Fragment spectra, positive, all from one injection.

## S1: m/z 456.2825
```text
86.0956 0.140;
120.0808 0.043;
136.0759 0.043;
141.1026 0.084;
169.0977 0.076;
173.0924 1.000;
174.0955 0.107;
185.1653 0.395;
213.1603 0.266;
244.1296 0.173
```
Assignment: Ion formula C21H38N5O6+; adduct and structure open. Class: Polypeptides. tR 3.5 min.
Peaks:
213.1603 = C11H21N2O2+
185.1653 = C10H21N2O+
173.0924 = C7H13N2O3+
169.0977 = C8H13N2O2+
141.1026 = C7H13N2O+
136.0759 = C8H10NO+
120.0808 = C8H10N+
86.0956 = C5H12N+

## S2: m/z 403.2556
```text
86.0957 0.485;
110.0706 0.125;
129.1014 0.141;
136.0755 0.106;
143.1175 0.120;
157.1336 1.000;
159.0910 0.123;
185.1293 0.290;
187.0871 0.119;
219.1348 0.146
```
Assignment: Ion C18H35N4O6+, likely [M+H]+ of C18H34N4O6; structure open. Class: Polypeptides. tR 3.5 min.
Peaks:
219.1348 = C12H17N3O+•
187.0871 = C11H11N2O+
159.0910 = C10H11N2+
157.1336 = C8H17N2O+
143.1175 = C7H15N2O+
136.0755 = C8H10NO+
129.1014 = C6H13N2O+
110.0706 = C5H8N3+
86.0957 = C5H12N+

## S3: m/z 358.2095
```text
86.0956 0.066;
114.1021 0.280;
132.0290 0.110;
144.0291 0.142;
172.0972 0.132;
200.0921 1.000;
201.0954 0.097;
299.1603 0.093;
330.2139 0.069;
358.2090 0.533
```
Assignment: Formula C15H27N5O5, ion [M+H]+. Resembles 3-[[(2S)-1-(4-carbamimidamidobutylamino)-4-methyl-1-oxopentan-2-yl]carbamoyl]oxirane-2-carboxylic acid (CC(C)CC(N=C(O)C1OC1C(=O)O)C(O)=NCCCCNC(=N)N) but not peak for peak; possibly an isomer. Class: Organoheterocyclic compounds > Epoxides. tR 3.5 min.
Peaks:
358.2090 = C15H28N5O5+ precursor
330.2139 = C14H28N5O4+ loss of CO
299.1603 = C14H23N2O5+ loss of CH5N3
200.0921 = C9H14NO4+ loss of C6H14N4O
172.0972 = C8H14NO3+ loss of C7H14N4O2
132.0290 = C4H6NO4+
114.1021 = C5H12N3+
86.0956 = C5H12N+

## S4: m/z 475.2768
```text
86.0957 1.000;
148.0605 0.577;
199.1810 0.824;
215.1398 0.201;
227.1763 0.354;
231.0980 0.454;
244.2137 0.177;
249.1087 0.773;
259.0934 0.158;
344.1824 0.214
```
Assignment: Ion C21H39N4O8+, likely [M+H]+ of C21H38N4O8; structure open. tR 3.5 min.
Peaks:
259.0934 = C13H13N3O3+•
249.1087 = C9H17N2O6+
231.0980 = C9H15N2O5+
215.1398 = C13H17N3+•
199.1810 = C11H23N2O+
148.0605 = C5H10NO4+
86.0957 = C5H12N+
Possible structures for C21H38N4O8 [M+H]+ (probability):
CCC(C)C(N)C(=O)NC(CC(C)C)C(=O)NC(C(=O)NC(CCC(=O)O)C(=O)O)C(C)O (14%)
CCC(C)C(N)C(=O)NC(C(=O)NC(C(=O)NC(CCC(=O)O)C(=O)O)C(C)O)C(C)CC (in silico) (8%)
CCC(C)C(NC(=O)C(N)CC(C)C)C(=O)NC(C(=O)NC(CCC(=O)O)C(=O)O)C(C)O (in silico) (3%)
something else (75%)

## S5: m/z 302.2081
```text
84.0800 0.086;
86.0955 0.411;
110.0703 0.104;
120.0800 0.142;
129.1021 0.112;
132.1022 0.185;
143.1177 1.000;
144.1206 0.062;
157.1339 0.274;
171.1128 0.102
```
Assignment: Ion C14H28N3O4+, likely [M+H]+ of C14H27N3O4; structure open. tR 3.7 min.
Peaks:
171.1128 = C8H15N2O2+ loss of C6H13NO2
157.1339 = C8H17N2O+ loss of C6H11NO3
143.1177 = C7H15N2O+ loss of C7H13NO3
132.1022 = C6H14NO2+ loss of C8H14N2O2
129.1021 = C6H13N2O+ loss of C8H15NO3
120.0800 = C8H10N+ loss of C6H18N2O4
110.0703 = C5H8N3+ loss of C9H20O4
86.0955 = C5H12N+
84.0800 = C5H10N+
Possible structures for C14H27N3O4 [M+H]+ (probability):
Ala-Val-Leu, CC(C)CC(NC(=O)C(NC(=O)C(C)N)C(C)C)C(=O)O (9%)
Ala-Val-Ile, CCC(C)C(NC(=O)C(NC(=O)C(C)N)C(C)C)C(=O)O (6%)
something else (85%)

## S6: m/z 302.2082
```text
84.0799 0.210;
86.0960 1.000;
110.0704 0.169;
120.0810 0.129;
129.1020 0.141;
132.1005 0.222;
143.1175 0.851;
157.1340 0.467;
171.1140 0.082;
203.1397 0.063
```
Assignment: Ion C14H28N3O4+, likely [M+H]+ of C14H27N3O4; structure open. tR 3.7 min.
Peaks:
157.1340 = C8H17N2O+ loss of C6H11NO3
143.1175 = C7H15N2O+ loss of C7H13NO3
132.1005 = C6H14NO2+ loss of C8H14N2O2
129.1020 = C6H13N2O+ loss of C8H15NO3
120.0810 = C8H10N+ loss of C6H18N2O4
110.0704 = C5H8N3+ loss of C9H20O4
86.0960 = C5H12N+
84.0799 = C5H10N+
Possible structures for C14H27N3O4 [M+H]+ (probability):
Ala-Val-Leu, CC(C)CC(NC(=O)C(NC(=O)C(C)N)C(C)C)C(=O)O (9%)
Ala-Val-Ile, CCC(C)C(NC(=O)C(NC(=O)C(C)N)C(C)C)C(=O)O (6%)
something else (85%)

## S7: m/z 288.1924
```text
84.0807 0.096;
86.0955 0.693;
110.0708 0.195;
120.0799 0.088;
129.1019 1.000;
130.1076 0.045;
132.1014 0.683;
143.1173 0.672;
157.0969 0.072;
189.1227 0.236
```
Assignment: Ion C13H26N3O4+, likely [M+H]+ of C13H25N3O4; structure open. tR 3.7 min.
Peaks:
189.1227 = C8H17N2O3+ loss of C5H9NO
157.0969 = C7H13N2O2+ loss of C6H13NO2
143.1173 = C7H15N2O+ loss of C6H11NO3
132.1014 = C6H14NO2+ loss of C7H12N2O2
129.1019 = C6H13N2O+ loss of C7H13NO3
120.0799 = C8H10N+ loss of C5H16N2O4
110.0708 = C5H8N3+ loss of C8H18O4
86.0955 = C5H12N+
84.0807 = C5H10N+

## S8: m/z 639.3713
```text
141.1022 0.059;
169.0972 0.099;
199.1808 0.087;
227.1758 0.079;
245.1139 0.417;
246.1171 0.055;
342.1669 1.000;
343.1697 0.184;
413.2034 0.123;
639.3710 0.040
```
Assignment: Ion C30H51N6O9+, likely [M+H]+ of C30H50N6O9; structure open. Class: Polypeptides. tR 3.8 min.
Peaks:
639.3710 = C30H51N6O9+ precursor
227.1758 = C12H23N2O2+
199.1808 = C11H23N2O+
169.0972 = C8H13N2O2+
141.1022 = C7H13N2O+

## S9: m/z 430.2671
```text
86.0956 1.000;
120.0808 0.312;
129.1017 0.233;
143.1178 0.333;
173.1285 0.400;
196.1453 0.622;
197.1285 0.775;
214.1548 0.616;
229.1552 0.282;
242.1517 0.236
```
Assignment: Ion C19H36N5O6+, likely [M+H]+ of C19H35N5O6; structure open. tR 3.8 min.
Peaks:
229.1552 = C11H21N2O3+
214.1548 = C10H20N3O2+
197.1285 = C10H17N2O2+
173.1285 = C8H17N2O2+
143.1178 = C7H15N2O+
129.1017 = C6H13N2O+
120.0808 = C8H10N+
86.0956 = C5H12N+
Possible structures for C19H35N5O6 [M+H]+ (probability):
CC(C)CC(NC(=O)C(N)CCC(N)=O)C(=O)NC(CC(C)C)C(=O)NCC(=O)O (15%)
something else (85%)

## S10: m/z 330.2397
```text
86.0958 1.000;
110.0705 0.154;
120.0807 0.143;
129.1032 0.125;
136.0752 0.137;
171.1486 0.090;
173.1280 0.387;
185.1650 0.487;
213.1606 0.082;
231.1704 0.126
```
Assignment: Ion C16H32N3O4+, likely [M+H]+ of C16H31N3O4; structure open. tR 3.8 min.
Peaks:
231.1704 = C11H23N2O3+ loss of C5H9NO
185.1650 = C10H21N2O+ loss of C6H11NO3
173.1280 = C8H17N2O2+ loss of C8H15NO2
171.1486 = C9H19N2O+ loss of C7H13NO3
136.0752 = C8H10NO+ loss of C8H22N2O3
120.0807 = C8H10N+
110.0705 = C5H8N3+
86.0958 = C5H12N+

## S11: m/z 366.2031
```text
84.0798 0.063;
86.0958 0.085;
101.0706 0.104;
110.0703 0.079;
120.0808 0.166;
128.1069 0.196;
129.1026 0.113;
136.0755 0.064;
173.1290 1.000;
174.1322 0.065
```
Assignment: Ion C18H28N3O5+, likely [M+H]+ of C18H27N3O5; structure open. Class: Polypeptides. tR 3.8 min.
Peaks:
173.1290 = C8H17N2O2+ loss of C10H11NO3
136.0755 = C8H10NO+
129.1026 = C6H13N2O+
128.1069 = C7H14NO+
120.0808 = C8H10N+
110.0703 = C5H8N3+
101.0706 = C4H9N2O+
86.0958 = C5H12N+
84.0798 = C5H10N+
Possible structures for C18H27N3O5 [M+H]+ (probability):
Thr-Val-Phe, CC(C)C(NC(=O)C(N)C(C)O)C(=O)NC(Cc1ccccc1)C(=O)O (53%)
something else (47%)

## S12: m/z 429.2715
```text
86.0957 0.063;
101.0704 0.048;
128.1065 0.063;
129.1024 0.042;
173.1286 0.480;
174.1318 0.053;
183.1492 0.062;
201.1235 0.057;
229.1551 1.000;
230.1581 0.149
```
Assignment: Ion C20H37N4O6+, likely [M+H]+ of C20H36N4O6; structure open. tR 3.8 min.
Peaks:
229.1551 = C11H21N2O3+
201.1235 = C9H17N2O3+
183.1492 = C10H19N2O+
173.1286 = C8H17N2O2+
129.1024 = C6H13N2O+
128.1065 = C7H14NO+
101.0704 = C4H9N2O+
86.0957 = C5H12N+
Possible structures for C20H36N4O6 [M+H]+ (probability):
CCC(C)C(NC(=O)C1CCCN1C(=O)C(NC(=O)C(N)C(C)O)C(C)C)C(=O)O (in silico) (7%)
CC(C)CC(NC(=O)C1CCCN1C(=O)C(NC(=O)C(N)C(C)O)C(C)C)C(=O)O (in silico) (6%)
something else (87%)

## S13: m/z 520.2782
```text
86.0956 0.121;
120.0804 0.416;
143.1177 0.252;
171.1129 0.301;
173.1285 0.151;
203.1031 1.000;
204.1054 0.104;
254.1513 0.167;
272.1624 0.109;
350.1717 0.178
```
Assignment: Ion C25H38N5O7+, likely [M+H]+ of C25H37N5O7; structure open. Class: Polypeptides. tR 3.8 min.
Peaks:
203.1031 = C8H15N2O4+
173.1285 = C8H17N2O2+
171.1129 = C8H15N2O2+
143.1177 = C7H15N2O+
120.0804 = C8H10N+
86.0956 = C5H12N+

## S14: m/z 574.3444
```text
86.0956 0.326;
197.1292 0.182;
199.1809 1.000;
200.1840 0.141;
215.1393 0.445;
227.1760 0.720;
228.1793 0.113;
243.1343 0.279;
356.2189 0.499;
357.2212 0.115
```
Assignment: Ion C26H48N5O9+, likely [M+H]+ of C26H47N5O9; structure open. tR 4.0 min.
Peaks:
243.1343 = C11H19N2O4+
227.1760 = C12H23N2O2+
215.1393 = C10H19N2O3+
199.1809 = C11H23N2O+
86.0956 = C5H12N+

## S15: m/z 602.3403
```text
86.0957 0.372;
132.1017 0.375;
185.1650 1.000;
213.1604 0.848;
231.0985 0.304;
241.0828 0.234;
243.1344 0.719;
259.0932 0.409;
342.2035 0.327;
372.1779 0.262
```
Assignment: Ion C27H48N5O10+, likely [M+H]+ of C27H47N5O10; structure open. tR 4.0 min.
Peaks:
372.1779 = C18H28O8+•
259.0932 = C10H15N2O6+
243.1344 = C11H19N2O4+
241.0828 = C13H11N3O2+•
231.0985 = C12H13N3O2+•
213.1604 = C11H21N2O2+
185.1650 = C10H21N2O+
132.1017 = C6H14NO2+
86.0957 = C5H12N+

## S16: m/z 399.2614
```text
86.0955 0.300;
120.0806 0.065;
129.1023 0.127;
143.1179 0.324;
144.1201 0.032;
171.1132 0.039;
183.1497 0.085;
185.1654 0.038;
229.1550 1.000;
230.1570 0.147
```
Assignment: Ion C19H35N4O5+, likely [M+H]+ of C19H34N4O5; structure open. Class: Polypeptides. tR 4.1 min.
Peaks:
229.1550 = C11H21N2O3+ loss of C8H14N2O2
183.1497 = C10H19N2O+
143.1179 = C7H15N2O+
129.1023 = C6H13N2O+
120.0806 = C8H10N+
86.0955 = C5H12N+

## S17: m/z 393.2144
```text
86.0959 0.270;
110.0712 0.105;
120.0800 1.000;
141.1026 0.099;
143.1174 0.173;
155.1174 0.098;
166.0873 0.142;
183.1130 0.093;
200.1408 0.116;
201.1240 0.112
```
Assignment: Ion C19H29N4O5+, likely [M+H]+ of C19H28N4O5; structure open. Class: Polypeptides. tR 4.1 min.
Peaks:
201.1240 = C9H17N2O3+ loss of C10H12N2O2
183.1130 = C9H15N2O2+
155.1174 = C8H15N2O+
143.1174 = C7H15N2O+
141.1026 = C7H13N2O+
120.0800 = C8H10N+
110.0712 = C5H8N3+
86.0959 = C5H12N+

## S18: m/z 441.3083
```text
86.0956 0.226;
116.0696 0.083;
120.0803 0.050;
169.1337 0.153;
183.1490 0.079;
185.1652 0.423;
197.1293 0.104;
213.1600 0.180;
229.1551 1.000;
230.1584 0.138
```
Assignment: Ion C22H41N4O5+, likely [M+H]+ of C22H40N4O5; structure open. tR 4.2 min.
Peaks:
229.1551 = C11H21N2O3+
213.1600 = C11H21N2O2+
185.1652 = C10H21N2O+
183.1490 = C10H19N2O+
169.1337 = C9H17N2O+
120.0803 = C8H10N+
116.0696 = C5H10NO2+
86.0956 = C5H12N+

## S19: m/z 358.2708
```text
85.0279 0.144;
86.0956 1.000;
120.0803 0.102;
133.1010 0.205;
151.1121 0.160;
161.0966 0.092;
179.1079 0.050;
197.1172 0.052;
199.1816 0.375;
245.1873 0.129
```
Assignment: Ion C18H36N3O4+, likely [M+H]+ of C18H35N3O4; structure open. tR 4.2 min.
Peaks:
245.1873 = C15H23N3+•
197.1172 = C11H17O3+ loss of C7H19N3O
161.0966 = C11H13O+ loss of C7H23N3O3
151.1121 = C10H15O+
133.1010 = C10H13+
120.0803 = C8H10N+
86.0956 = C5H12N+
85.0279 = C4H5O2+
Possible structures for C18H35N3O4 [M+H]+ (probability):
Leu-leu-leu, CC(C)CC(N)C(=O)NC(CC(C)C)C(=O)NC(CC(C)C)C(=O)O (10%)
something else (90%)

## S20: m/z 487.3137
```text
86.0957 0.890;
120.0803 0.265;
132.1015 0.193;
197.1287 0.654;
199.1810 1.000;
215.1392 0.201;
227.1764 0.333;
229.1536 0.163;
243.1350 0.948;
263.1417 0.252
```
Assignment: Ion C23H43N4O7+, likely [M+H]+ of C23H42N4O7; structure open. tR 4.3 min.
Peaks:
263.1417 = C19H19O+
243.1350 = C14H17N3O+•
229.1536 = C11H21N2O3+
215.1392 = C10H19N2O3+
199.1810 = C11H23N2O+
197.1287 = C10H17N2O2+
132.1015 = C6H14NO2+
120.0803 = C8H10N+
86.0957 = C5H12N+

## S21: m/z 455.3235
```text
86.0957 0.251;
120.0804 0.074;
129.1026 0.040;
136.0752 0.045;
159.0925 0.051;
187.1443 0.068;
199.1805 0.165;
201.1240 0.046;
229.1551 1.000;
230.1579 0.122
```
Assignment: Ion formula C23H43N4O5+; adduct and structure open. Class: Polypeptides. tR 4.3 min.
Peaks:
229.1551 = C11H21N2O3+
201.1240 = C9H17N2O3+
199.1805 = C11H23N2O+
187.1443 = C9H19N2O2+
136.0752 = C8H10NO+
120.0804 = C8H10N+
86.0957 = C5H12N+

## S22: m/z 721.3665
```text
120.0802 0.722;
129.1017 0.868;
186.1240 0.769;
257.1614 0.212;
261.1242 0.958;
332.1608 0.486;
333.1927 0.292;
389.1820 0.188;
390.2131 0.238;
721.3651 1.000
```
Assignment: Ion C36H49N8O8+, likely [M+H]+ of C36H48N8O8; structure open. tR 4.3 min.
Peaks:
721.3651 = C36H49N8O8+ precursor
261.1242 = C14H17N2O3+
186.1240 = C8H16N3O2+
129.1017 = C6H13N2O+
120.0802 = C8H10N+

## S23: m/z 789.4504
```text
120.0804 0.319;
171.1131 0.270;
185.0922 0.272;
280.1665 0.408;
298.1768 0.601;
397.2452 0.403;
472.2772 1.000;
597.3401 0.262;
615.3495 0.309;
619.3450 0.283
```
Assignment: Ion C38H61N8O10+, likely [M+H]+ of C38H60N8O10; structure open. Class: Polypeptides. tR 4.4 min.
Peaks:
185.0922 = C8H13N2O3+
171.1131 = C8H15N2O2+
120.0804 = C8H10N+

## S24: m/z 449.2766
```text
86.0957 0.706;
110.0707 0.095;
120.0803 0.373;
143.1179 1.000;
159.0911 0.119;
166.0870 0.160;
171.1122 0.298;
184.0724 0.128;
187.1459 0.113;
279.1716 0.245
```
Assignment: Ion C23H37N4O5+, likely [M+H]+ of C23H36N4O5; structure open. Class: Polypeptides. tR 4.5 min.
Peaks:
184.0724 = C9H12O4+•
171.1122 = C8H15N2O2+
159.0911 = C10H11N2+
143.1179 = C7H15N2O+
120.0803 = C8H10N+
110.0707 = C5H8N3+
86.0957 = C5H12N+

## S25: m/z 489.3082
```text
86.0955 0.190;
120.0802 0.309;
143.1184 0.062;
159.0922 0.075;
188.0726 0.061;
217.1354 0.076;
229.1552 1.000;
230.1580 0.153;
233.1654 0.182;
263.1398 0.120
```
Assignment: Ion C26H41N4O5+, likely [M+H]+ of C26H40N4O5; structure open. Class: Polypeptides. tR 4.5 min.
Peaks:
263.1398 = C14H19N2O3+
233.1654 = C14H21N2O+
229.1552 = C11H21N2O3+
159.0922 = C10H11N2+
143.1184 = C7H15N2O+
120.0802 = C8H10N+
86.0955 = C5H12N+

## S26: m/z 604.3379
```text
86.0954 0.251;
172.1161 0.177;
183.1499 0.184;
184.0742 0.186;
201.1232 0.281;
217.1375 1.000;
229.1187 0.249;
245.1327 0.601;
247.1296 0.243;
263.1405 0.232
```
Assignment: Ion C27H50N5O8S+, likely [M+H]+ of C27H49N5O8S; structure open. tR 4.5 min.
Peaks:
247.1296 = C10H19N2O5+
245.1327 = C19H17+
229.1187 = C10H17N2O4+
217.1375 = C10H21N2OS+
201.1232 = C9H17N2O3+
86.0954 = C5H12N+

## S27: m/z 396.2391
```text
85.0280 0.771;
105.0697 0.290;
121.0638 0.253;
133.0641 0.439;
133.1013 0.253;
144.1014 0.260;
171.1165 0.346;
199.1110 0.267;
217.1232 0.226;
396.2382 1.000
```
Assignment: Fragments are those of a acylcarnitine. Mass fits CAR 14:4;O2, C21H33NO6, as [M+H]+. Only the carbons, unsaturation and extra oxygens of the chain are known. tR 4.6 min.
Peaks:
396.2382 = C21H34NO6+ precursor
199.1110 = C14H15O+ loss of C7H19NO5
171.1165 = C13H15+
144.1014 = C7H14NO2+
133.1013 = C10H13+
133.0641 = C9H9O+
121.0638 = C8H9O+
105.0697 = C8H9+
85.0280 = C4H5O2+

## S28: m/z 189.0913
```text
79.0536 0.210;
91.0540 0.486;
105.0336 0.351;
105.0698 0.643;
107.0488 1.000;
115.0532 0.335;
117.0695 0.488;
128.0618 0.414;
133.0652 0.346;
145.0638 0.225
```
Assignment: Ion formula C12H13O2+; adduct and structure open. tR 5.0 min.
Peaks:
145.0638 = C10H9O+ loss of C2H4O
133.0652 = C9H9O+ loss of C3H4O
128.0618 = C10H8+•
117.0695 = C9H9+ loss of C3H4O2
115.0532 = C9H7+ loss of C3H6O2
107.0488 = C7H7O+ loss of C5H6O
105.0698 = C8H9+ loss of C4H4O2
105.0336 = C7H5O+ loss of C5H8O
91.0540 = C7H7+ loss of C5H6O2
79.0536 = C6H7+ loss of C6H6O2

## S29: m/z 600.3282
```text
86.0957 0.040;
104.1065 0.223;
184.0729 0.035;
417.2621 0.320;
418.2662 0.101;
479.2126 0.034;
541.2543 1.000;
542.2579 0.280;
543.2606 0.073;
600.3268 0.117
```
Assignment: Ion C28H52NNaO9P+, likely [M+Na]+ of C28H52NO9P; structure open. Class: Glycerophospholipids. tR 5.1 min.
Peaks:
600.3268 = C28H52NNaO9P+ precursor
541.2543 = C25H43NaO9P+ loss of C3H9N
104.1065 = C5H14NO+

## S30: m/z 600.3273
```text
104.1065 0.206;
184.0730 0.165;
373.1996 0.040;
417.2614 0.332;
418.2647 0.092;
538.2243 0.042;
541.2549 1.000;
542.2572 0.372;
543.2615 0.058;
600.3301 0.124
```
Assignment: Ion C28H52NNaO9P+, likely [M+Na]+ of C28H52NO9P; structure open. Class: Glycerophospholipids. tR 5.1 min.
Peaks:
600.3301 = C28H52NNaO9P+ precursor
541.2549 = C25H43NaO9P+ loss of C3H9N
104.1065 = C5H14NO+

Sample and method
Organism or sample type: Kyphosus hawaiiensis
Mass spectrometer: maXis
Preparation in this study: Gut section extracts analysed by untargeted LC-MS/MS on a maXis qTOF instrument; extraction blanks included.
Material: gut (foregut or midgut)
Treatment: wild diet
Setting: wild-caught
Project: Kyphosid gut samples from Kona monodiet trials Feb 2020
Keywords: fish, seaweed, digestion, metabolomics
